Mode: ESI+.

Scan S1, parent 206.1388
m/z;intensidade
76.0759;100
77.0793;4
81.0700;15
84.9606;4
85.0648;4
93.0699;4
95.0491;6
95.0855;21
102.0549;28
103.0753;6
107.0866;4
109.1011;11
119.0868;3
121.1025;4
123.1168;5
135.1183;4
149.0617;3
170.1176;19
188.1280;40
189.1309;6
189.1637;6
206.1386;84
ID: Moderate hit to Dexpanthenol, CC(C)(CO)C(O)C(=O)NCCCO; C9H19NO4 as [M+H]+. The formula is firmer than the structure. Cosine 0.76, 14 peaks. It comes off at 1.3 min.
Annotated peaks: m/z 206.1386 C9H20NO4+ precursor; m/z 188.1280 C9H18NO3+; m/z 170.1176 C9H16NO2+; m/z 103.0753 C5H11O2+; m/z 102.0549 C4H8NO2+; m/z 95.0491 C6H7O+; m/z 85.0648 C5H9O+; m/z 76.0759 C3H10NO+

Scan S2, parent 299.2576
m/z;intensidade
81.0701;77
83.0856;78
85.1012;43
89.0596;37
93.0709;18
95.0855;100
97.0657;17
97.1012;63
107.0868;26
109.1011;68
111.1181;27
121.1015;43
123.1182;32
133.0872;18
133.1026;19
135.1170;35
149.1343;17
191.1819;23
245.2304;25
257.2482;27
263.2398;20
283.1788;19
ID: Level 3: related to the [M+H]+ ion of Lactobacillic acid, CCCCCCC1CC1CCCCCCCCCC(=O)O, with +O -CH2 (+1.9793 Da). Formula C18H34O3, [M+H]+. The link is tentative. It comes off at 1.3 min.
Annotated peaks: m/z 109.1011 C8H13+; m/z 97.1012 C7H13+; m/z 97.0657 C6H9O+; m/z 95.0855 C7H11+; m/z 85.1012 C6H13+; m/z 83.0856 C6H11+; m/z 81.0701 C6H9+

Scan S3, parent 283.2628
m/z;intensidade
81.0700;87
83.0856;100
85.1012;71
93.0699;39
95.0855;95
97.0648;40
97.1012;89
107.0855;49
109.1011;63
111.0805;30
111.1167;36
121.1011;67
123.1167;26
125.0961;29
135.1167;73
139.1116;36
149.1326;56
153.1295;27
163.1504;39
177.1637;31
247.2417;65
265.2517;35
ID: Composition C18H35O2+; not identified further. It comes off at 1.2 min.
Annotated peaks: m/z 265.2517 C18H33O+; m/z 247.2417 C18H31+; m/z 149.1326 C11H17+; m/z 139.1116 C9H15O+; m/z 125.0961 C8H13O+; m/z 111.1167 C8H15+; m/z 111.0805 C7H11O+; m/z 109.1011 C8H13+; m/z 107.0855 C8H11+; m/z 97.1012 C7H13+; m/z 97.0648 C6H9O+; m/z 95.0855 C7H11+; m/z 93.0699 C7H9+; m/z 85.1012 C6H13+; m/z 83.0856 C6H11+; m/z 81.0700 C6H9+

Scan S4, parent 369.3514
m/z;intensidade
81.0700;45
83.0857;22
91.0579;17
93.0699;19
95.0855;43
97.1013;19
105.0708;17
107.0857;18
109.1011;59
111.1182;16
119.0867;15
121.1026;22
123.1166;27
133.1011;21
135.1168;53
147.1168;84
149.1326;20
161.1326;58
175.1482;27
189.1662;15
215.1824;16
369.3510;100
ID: Composition C27H45+; not identified further. It comes off at 1.3 min.
Annotated peaks: m/z 369.3510 C27H45+ precursor; m/z 175.1482 C13H19+; m/z 161.1326 C12H17+; m/z 149.1326 C11H17+; m/z 147.1168 C11H15+; m/z 133.1011 C10H13+; m/z 109.1011 C8H13+; m/z 107.0857 C8H11+; m/z 105.0708 C8H9+; m/z 97.1013 C7H13+; m/z 95.0855 C7H11+; m/z 93.0699 C7H9+; m/z 83.0857 C6H11+; m/z 81.0700 C6H9+

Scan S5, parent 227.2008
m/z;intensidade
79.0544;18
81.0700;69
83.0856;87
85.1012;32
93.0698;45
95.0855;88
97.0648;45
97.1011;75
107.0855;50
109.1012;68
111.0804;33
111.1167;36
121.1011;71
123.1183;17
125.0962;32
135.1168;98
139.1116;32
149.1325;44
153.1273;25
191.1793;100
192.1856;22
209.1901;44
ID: C14H27O2+; most likely C14H26O2 as [M+H]+. No structure assigned. It comes off at 1.3 min.
Structure candidates, most likely first: delta-Tetradecalactone, CCCCCCCCCC1CCCC(=O)O1 as [M+H]+, p=0.23; gamma-Tetradecalactone, CCCCCCCCCCC1CCC(=O)O1 as [M+H]+, p=0.07; hydroxytetradecanoate, CCCCCCCCCCCC(O)CC(=O)O as [M+H-H2O]+, p=0.06; other, p=0.64
Annotated peaks: m/z 209.1901 C14H25O+; m/z 191.1793 C14H23+; m/z 153.1273 C10H17O+; m/z 149.1325 C11H17+; m/z 139.1116 C9H15O+; m/z 125.0962 C8H13O+; m/z 111.1167 C8H15+; m/z 111.0804 C7H11O+; m/z 109.1012 C8H13+; m/z 107.0855 C8H11+; m/z 97.1011 C7H13+; m/z 97.0648 C6H9O+; m/z 95.0855 C7H11+; m/z 93.0698 C7H9+; m/z 85.1012 C6H13+; m/z 83.0856 C6H11+; m/z 81.0700 C6H9+; m/z 79.0544 C6H7+

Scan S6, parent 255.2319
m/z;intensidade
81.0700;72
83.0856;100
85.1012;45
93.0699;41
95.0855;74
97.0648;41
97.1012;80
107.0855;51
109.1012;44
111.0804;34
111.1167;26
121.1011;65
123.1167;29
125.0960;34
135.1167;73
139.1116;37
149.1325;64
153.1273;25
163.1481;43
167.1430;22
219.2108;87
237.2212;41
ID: Composition C16H31O2+; not identified further. It comes off at 1.2 min.
Annotated peaks: m/z 237.2212 C16H29O+; m/z 219.2108 C16H27+; m/z 167.1430 C11H19O+; m/z 153.1273 C10H17O+; m/z 139.1116 C9H15O+; m/z 125.0960 C8H13O+; m/z 111.1167 C8H15+; m/z 111.0804 C7H11O+; m/z 109.1012 C8H13+; m/z 107.0855 C8H11+; m/z 97.1012 C7H13+; m/z 97.0648 C6H9O+; m/z 95.0855 C7H11+; m/z 93.0699 C7H9+; m/z 85.1012 C6H13+; m/z 83.0856 C6H11+; m/z 81.0700 C6H9+

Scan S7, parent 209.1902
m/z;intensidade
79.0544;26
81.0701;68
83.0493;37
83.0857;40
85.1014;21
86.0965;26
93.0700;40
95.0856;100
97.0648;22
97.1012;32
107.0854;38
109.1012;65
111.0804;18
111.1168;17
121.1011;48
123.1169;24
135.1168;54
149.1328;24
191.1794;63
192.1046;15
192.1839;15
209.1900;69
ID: The ion is best explained as C14H25O+. Possibly an in-source product of S5. It comes off at 1.3 min.
Annotated peaks: m/z 209.1900 C14H25O+ precursor; m/z 191.1794 C14H23+; m/z 149.1328 C11H17+; m/z 111.1168 C8H15+; m/z 111.0804 C7H11O+; m/z 109.1012 C8H13+; m/z 107.0854 C8H11+; m/z 97.1012 C7H13+; m/z 97.0648 C6H9O+; m/z 95.0856 C7H11+; m/z 93.0700 C7H9+; m/z 85.1014 C6H13+; m/z 83.0857 C6H11+; m/z 83.0493 C5H7O+; m/z 81.0701 C6H9+; m/z 79.0544 C6H7+

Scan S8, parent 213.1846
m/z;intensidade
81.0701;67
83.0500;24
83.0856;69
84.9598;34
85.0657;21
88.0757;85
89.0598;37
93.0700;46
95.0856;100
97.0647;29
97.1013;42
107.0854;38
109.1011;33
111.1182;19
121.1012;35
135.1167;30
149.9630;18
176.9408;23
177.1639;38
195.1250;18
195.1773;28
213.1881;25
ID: C13H25O2+; most likely C13H24O2 as [M+H]+. No structure assigned. It comes off at 1.2 min.
Annotated peaks: m/z 177.1639 C13H21+; m/z 109.1011 C8H13+; m/z 107.0854 C8H11+; m/z 97.1013 C7H13+; m/z 97.0647 C6H9O+; m/z 95.0856 C7H11+; m/z 93.0700 C7H9+; m/z 85.0657 C5H9O+; m/z 83.0856 C6H11+; m/z 83.0500 C5H7O+; m/z 81.0701 C6H9+

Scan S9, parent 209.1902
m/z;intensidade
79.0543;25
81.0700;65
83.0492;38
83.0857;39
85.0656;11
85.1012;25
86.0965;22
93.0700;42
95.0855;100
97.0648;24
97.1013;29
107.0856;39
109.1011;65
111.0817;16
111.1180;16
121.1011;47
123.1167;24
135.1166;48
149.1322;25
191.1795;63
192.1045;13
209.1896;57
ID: Formula only (level 4): ion C14H25O+; adduct uncertain. It comes off at 1.2 min.
Annotated peaks: m/z 209.1896 C14H25O+ precursor; m/z 191.1795 C14H23+; m/z 149.1322 C11H17+; m/z 109.1011 C8H13+; m/z 107.0856 C8H11+; m/z 97.1013 C7H13+; m/z 97.0648 C6H9O+; m/z 95.0855 C7H11+; m/z 93.0700 C7H9+; m/z 85.1012 C6H13+; m/z 85.0656 C5H9O+; m/z 83.0857 C6H11+; m/z 83.0492 C5H7O+; m/z 81.0700 C6H9+; m/z 79.0543 C6H7+

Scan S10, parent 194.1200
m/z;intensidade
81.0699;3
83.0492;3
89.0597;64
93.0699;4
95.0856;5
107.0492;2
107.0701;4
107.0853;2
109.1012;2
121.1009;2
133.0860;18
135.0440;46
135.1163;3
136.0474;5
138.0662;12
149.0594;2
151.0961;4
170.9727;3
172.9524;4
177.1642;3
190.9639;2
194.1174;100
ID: Composition C11H16NO2+; not identified further. It comes off at 1.2 min.
Annotated peaks: m/z 194.1174 C11H16NO2+ precursor; m/z 135.0440 C8H7O2+; m/z 95.0856 C7H11+; m/z 93.0699 C7H9+; m/z 83.0492 C5H7O+; m/z 81.0699 C6H9+

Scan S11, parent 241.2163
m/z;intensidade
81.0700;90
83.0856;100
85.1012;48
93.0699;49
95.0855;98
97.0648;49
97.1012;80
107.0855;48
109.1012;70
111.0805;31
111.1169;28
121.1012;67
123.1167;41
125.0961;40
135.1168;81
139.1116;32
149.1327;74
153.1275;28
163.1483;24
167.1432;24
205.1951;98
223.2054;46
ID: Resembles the [M+H]+ spectrum of Lactobacillic acid (CCCCCCC1CC1CCCCCCCCCC(=O)O, m/z 297.2788); the precursor differs by -C4H8. Formula C15H28O2, [M+H]+. It comes off at 1.2 min.
Annotated peaks: m/z 223.2054 C15H27O+; m/z 205.1951 C15H25+; m/z 167.1432 C11H19O+; m/z 163.1483 C12H19+; m/z 153.1275 C10H17O+; m/z 139.1116 C9H15O+; m/z 125.0961 C8H13O+; m/z 111.1169 C8H15+; m/z 111.0805 C7H11O+; m/z 109.1012 C8H13+; m/z 107.0855 C8H11+; m/z 97.1012 C7H13+; m/z 97.0648 C6H9O+; m/z 95.0855 C7H11+; m/z 93.0699 C7H9+; m/z 85.1012 C6H13+; m/z 83.0856 C6H11+; m/z 81.0700 C6H9+

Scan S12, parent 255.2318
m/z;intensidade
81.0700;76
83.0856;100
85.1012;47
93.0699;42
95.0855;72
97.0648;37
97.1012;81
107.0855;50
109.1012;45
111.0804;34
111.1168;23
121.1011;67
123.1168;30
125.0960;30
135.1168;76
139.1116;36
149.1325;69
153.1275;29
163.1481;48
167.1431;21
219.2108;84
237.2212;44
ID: Composition C16H31O2+; not identified further. It comes off at 1.4 min.
Annotated peaks: m/z 237.2212 C16H29O+; m/z 219.2108 C16H27+; m/z 167.1431 C11H19O+; m/z 153.1275 C10H17O+; m/z 139.1116 C9H15O+; m/z 125.0960 C8H13O+; m/z 111.1168 C8H15+; m/z 111.0804 C7H11O+; m/z 109.1012 C8H13+; m/z 107.0855 C8H11+; m/z 97.1012 C7H13+; m/z 97.0648 C6H9O+; m/z 95.0855 C7H11+; m/z 93.0699 C7H9+; m/z 85.1012 C6H13+; m/z 83.0856 C6H11+; m/z 81.0700 C6H9+

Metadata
Organisms in the study include: Homo sapiens, Propionibacterium acnes
MS platform: Q Exactive
Preparation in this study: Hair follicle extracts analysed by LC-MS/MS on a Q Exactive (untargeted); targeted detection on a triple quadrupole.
Data set: hair follicles propimycin detection
